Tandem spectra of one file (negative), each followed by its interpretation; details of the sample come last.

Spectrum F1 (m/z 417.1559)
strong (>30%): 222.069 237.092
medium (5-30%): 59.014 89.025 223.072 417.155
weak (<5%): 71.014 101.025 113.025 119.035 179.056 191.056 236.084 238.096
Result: C22H25O8-; most likely C22H26O8 as [M-H]-. No structure assigned. CE 27.5.
Fragment ions: 59.014 = C2H3O2- | 71.014 = C3H3O2- | 89.025 = C3H5O3- | 222.069 = C15H10O2-• | 237.092 = C16H13O2- | 417.155 = C22H25O8- precursor

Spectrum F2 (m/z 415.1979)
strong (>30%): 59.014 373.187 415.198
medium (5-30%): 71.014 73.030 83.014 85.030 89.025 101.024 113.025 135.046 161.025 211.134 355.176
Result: Composition C20H31O9-; not identified further. CE 27.5.
Fragment ions: 59.014 = C2H3O2- | 71.014 = C3H3O2- | 73.030 = C3H5O2- | 83.014 = C4H3O2- | 85.030 = C4H5O2- | 89.025 = C3H5O3- | 101.024 = C4H5O3- | 113.025 = C5H5O3- | 135.046 = C8H7O2- | 161.025 = C9H5O3- | 211.134 = C12H19O3- | 355.176 = C18H27O7- loss of C2H4O2 | 373.187 = C18H29O8- loss of C2H2O | 415.198 = C20H31O9- precursor

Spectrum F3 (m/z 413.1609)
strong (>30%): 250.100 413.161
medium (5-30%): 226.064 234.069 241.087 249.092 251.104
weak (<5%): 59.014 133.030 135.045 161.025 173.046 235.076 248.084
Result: C23H25O7-; most likely C23H26O7 as [M-H]-. No structure assigned. CE 27.5.
Fragment ions: 133.030 = C8H5O2- | 234.069 = C16H10O2-• | 241.087 = C15H13O3- | 249.092 = C17H13O2- | 250.100 = C17H14O2-• | 413.161 = C23H25O7- precursor
Possible structures for C23H26O7 [M-H]- (probability): 0.39 C=CC(C=Cc1ccc(O)cc1)c1ccc(OC2OC(CO)C(O)C(O)C2O)cc1 | 0.33 C=CC(C=Cc1ccc(OC2OC(CO)C(O)C(O)C2O)cc1)c1ccc(O)cc1 | 0.28 other

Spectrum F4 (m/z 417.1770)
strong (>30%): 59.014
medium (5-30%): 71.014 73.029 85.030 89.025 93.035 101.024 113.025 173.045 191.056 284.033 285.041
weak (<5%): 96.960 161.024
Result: Composition C19H29O10-; not identified further. CE 27.5.
Fragment ions: 59.014 = C2H3O2- | 71.014 = C3H3O2- | 73.029 = C3H5O2- | 85.030 = C4H5O2- | 89.025 = C3H5O3- | 93.035 = C6H5O- | 101.024 = C4H5O3- | 113.025 = C5H5O3- | 173.045 = C7H9O5- | 191.056 = C7H11O6-

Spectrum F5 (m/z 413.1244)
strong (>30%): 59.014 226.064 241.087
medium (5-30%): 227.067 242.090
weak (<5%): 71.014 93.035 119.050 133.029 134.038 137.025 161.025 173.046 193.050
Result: C22H21O8-; most likely C22H22O8 as [M-H]-. No structure assigned. CE 27.5.
Fragment ions: 59.014 = C2H3O2- | 226.064 = C14H10O3-• | 241.087 = C15H13O3-

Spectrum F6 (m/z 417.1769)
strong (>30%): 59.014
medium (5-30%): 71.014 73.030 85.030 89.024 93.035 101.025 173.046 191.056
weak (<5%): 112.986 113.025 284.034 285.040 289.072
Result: Composition C19H29O10-; not identified further. CE 27.5.
Fragment ions: 59.014 = C2H3O2- | 71.014 = C3H3O2- | 73.030 = C3H5O2- | 85.030 = C4H5O2- | 89.024 = C3H5O3- | 93.035 = C6H5O- | 101.025 = C4H5O3- | 113.025 = C5H5O3- | 173.046 = C7H9O5- | 191.056 = C7H11O6-

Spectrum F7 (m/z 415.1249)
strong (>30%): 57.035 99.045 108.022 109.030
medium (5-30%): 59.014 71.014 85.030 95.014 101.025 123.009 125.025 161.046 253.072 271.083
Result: C18H23O11-; most likely C18H24O11 as [M-H]-. No structure assigned. CE 27.5.
Fragment ions: 57.035 = C3H5O- | 59.014 = C2H3O2- | 71.014 = C3H3O2- | 85.030 = C4H5O2- | 95.014 = C5H3O2- | 99.045 = C5H7O2- | 101.025 = C4H5O3- | 108.022 = C6H4O2-• | 109.030 = C6H5O2- | 125.025 = C6H5O3- | 161.046 = C6H9O5- | 253.072 = C12H13O6- | 271.083 = C12H15O7-
Possible structures for C18H24O11 [M-H]- (probability): 0.23 CC(O)(CC(=O)O)CC(=O)OCC1OC(Oc2ccc(O)cc2)C(O)C(O)C1O (in silico) | 0.77 other

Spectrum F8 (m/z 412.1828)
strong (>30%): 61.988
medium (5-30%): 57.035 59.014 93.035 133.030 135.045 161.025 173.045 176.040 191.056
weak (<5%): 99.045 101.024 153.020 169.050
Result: Tentative composition C16H30NO11-. CE 27.5.
Fragment ions: 57.035 = C3H5O- | 59.014 = C2H3O2- | 93.035 = C6H5O- | 99.045 = C5H7O2- | 133.030 = C8H5O2- | 135.045 = C8H7O2- | 161.025 = C9H5O3- | 173.045 = C7H9O5- | 191.056 = C7H11O6-

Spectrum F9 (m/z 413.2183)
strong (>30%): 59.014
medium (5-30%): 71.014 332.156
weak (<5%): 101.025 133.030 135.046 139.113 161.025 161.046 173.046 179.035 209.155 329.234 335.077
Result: C21H33O8-; most likely C21H34O8 as [M-H]-. No structure assigned. CE 27.5.
Fragment ions: 59.014 = C2H3O2- | 71.014 = C3H3O2- | 161.025 = C9H5O3- | 209.155 = C13H21O2- | 329.234 = C18H33O5- loss of C3O3
Possible structures for C21H34O8 [M-H]- (probability): 0.10 CC(=O)OC1C(OC(C)CCC2C(C)=CC(=O)CC2(C)C)OC(CO)C(O)C1O (in silico) | 0.90 other

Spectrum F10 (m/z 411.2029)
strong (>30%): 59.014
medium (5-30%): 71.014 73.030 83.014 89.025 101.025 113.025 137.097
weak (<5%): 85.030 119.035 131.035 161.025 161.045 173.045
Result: C21H31O8-; most likely C21H32O8 as [M-H]-. No structure assigned. CE 27.5.
Fragment ions: 59.014 = C2H3O2- | 71.014 = C3H3O2- | 73.030 = C3H5O2- | 83.014 = C4H3O2- | 85.030 = C4H5O2- | 89.025 = C3H5O3- | 101.025 = C4H5O3- | 113.025 = C5H5O3- | 137.097 = C9H13O-
Possible structures for C21H32O8 [M-H]- (probability): 0.29 CC(=O)OCC1OC(OC(C)C=CC2C(C)=CC(=O)CC2(C)C)C(O)C(O)C1O | 0.03 CC(=O)OC1C(OC(C)C=CC2C(C)=CC(=O)CC2(C)C)OC(CO)C(O)C1O (in silico) | 0.68 other

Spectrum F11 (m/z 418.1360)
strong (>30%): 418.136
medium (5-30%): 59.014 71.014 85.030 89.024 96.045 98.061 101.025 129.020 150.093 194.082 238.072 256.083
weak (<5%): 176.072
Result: C17H24NO11-; most likely C17H25NO11 as [M-H]-. No structure assigned. CE 27.5.
Fragment ions: 59.014 = C2H3O2- | 71.014 = C3H3O2- | 85.030 = C4H5O2- | 89.024 = C3H5O3- | 96.045 = C5H6NO- | 98.061 = C5H8NO- | 101.025 = C4H5O3- | 129.020 = C5H5O4- | 150.093 = C9H12NO- | 176.072 = C10H10NO2- | 194.082 = C10H12NO3- | 238.072 = C11H12NO5- | 256.083 = C11H14NO6- | 418.136 = C17H24NO11- precursor

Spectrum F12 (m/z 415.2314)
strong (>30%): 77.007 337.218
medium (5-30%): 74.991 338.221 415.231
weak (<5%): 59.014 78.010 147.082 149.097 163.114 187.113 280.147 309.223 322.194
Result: Composition C25H35O3S-; not identified further. CE 27.5.
Fragment ions: 74.991 = C2H3OS- | 77.007 = C2H5OS- | 337.218 = C23H29O2- loss of C2H6OS | 415.231 = C25H35O3S- precursor

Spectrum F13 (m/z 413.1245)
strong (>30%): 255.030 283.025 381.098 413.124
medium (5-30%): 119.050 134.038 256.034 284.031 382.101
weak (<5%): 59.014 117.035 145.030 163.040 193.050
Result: C22H21O8-; most likely C22H22O8 as [M-H]-. No structure assigned. Class: Flavonoids. CE 27.5.
Fragment ions: 119.050 = C8H7O- | 163.040 = C9H7O3- | 381.098 = C21H17O7- loss of CH4O | 413.124 = C22H21O8- precursor

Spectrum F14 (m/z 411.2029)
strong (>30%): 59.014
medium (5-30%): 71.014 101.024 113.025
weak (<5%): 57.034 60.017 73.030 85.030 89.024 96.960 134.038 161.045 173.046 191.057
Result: C21H31O8-; most likely C21H32O8 as [M-H]-. No structure assigned. CE 27.5.
Fragment ions: 59.014 = C2H3O2- | 71.014 = C3H3O2- | 101.024 = C4H5O3- | 113.025 = C5H5O3-
Possible structures for C21H32O8 [M-H]- (probability): 0.29 CC(=O)OCC1OC(OC(C)C=CC2C(C)=CC(=O)CC2(C)C)C(O)C(O)C1O | 0.03 CC(=O)OC1C(OC(C)C=CC2C(C)=CC(=O)CC2(C)C)OC(CO)C(O)C1O (in silico) | 0.68 other

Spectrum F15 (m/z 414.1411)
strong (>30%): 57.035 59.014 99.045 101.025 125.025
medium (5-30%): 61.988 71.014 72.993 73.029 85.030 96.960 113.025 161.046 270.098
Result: Tentative composition C18H24NO10-. CE 27.5.
Fragment ions: 57.035 = C3H5O- | 59.014 = C2H3O2- | 71.014 = C3H3O2- | 72.993 = C2HO3- | 73.029 = C3H5O2- | 85.030 = C4H5O2- | 99.045 = C5H7O2- | 101.025 = C4H5O3- | 113.025 = C5H5O3- | 125.025 = C6H5O3- | 161.046 = C6H9O5- | 270.098 = C12H16NO6-

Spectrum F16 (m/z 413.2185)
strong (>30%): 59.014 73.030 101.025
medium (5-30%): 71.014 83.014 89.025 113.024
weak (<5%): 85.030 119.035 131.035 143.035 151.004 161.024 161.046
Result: Composition C21H33O8-; not identified further. CE 27.5.
Fragment ions: 59.014 = C2H3O2- | 71.014 = C3H3O2- | 73.030 = C3H5O2- | 83.014 = C4H3O2- | 85.030 = C4H5O2- | 89.025 = C3H5O3- | 101.025 = C4H5O3- | 113.024 = C5H5O3- | 161.046 = C6H9O5-

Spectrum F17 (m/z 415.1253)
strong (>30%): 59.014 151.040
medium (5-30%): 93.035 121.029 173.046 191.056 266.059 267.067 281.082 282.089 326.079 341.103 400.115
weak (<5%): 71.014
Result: Composition C18H23O11-; not identified further. CE 27.5.
Fragment ions: 59.014 = C2H3O2- | 71.014 = C3H3O2- | 93.035 = C6H5O- | 121.029 = C7H5O2- | 151.040 = C8H7O3- | 173.046 = C7H9O5- | 191.056 = C7H11O6- | 267.067 = C16H11O4- | 281.082 = C17H13O4-

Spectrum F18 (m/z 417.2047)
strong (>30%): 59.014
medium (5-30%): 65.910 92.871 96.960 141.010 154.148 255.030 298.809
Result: No confident match or formula. CE 27.5.

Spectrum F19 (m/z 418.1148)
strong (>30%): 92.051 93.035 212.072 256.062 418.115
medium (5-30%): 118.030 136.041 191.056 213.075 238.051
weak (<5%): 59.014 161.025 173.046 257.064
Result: C20H20NO9-; most likely C20H21NO9 as [M-H]-. No structure assigned. Class: Benzene and substituted derivatives. CE 27.5.
Fragment ions: 59.014 = C2H3O2- | 92.051 = C6H6N- | 93.035 = C6H5O- | 118.030 = C7H4NO- | 136.041 = C7H6NO2- | 191.056 = C7H11O6- | 212.072 = C13H10NO2- | 238.051 = C14H8NO3- | 256.062 = C14H10NO4- | 418.115 = C20H20NO9- precursor
Possible structures for C20H21NO9 [M-H]- (probability): 0.12 O=C(O)c1ccccc1NC(=O)c1ccccc1OC1OC(CO)C(O)C(O)C1O (in silico) | 0.88 other

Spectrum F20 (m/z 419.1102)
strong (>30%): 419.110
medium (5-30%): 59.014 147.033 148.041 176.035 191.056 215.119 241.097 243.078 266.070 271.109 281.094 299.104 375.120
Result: C19H19N2O9-; most likely C19H20N2O9 as [M-H]-. No structure assigned. CE 27.5.
Fragment ions: 59.014 = C2H3O2- | 147.033 = C8H5NO2-• | 148.041 = C8H6NO2- | 176.035 = C9H6NO3- | 191.056 = C7H11O6- | 215.119 = C13H15N2O- | 243.078 = C13H11N2O3- | 266.070 = C15H10N2O3-• | 271.109 = C15H15N2O3- | 281.094 = C16H13N2O3- | 299.104 = C16H15N2O4- | 375.120 = C18H19N2O7- loss of CO2 | 419.110 = C19H19N2O9- precursor

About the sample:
Organism listed for the study: Juncus setchuensis
MS platform: Q Exactive
Study: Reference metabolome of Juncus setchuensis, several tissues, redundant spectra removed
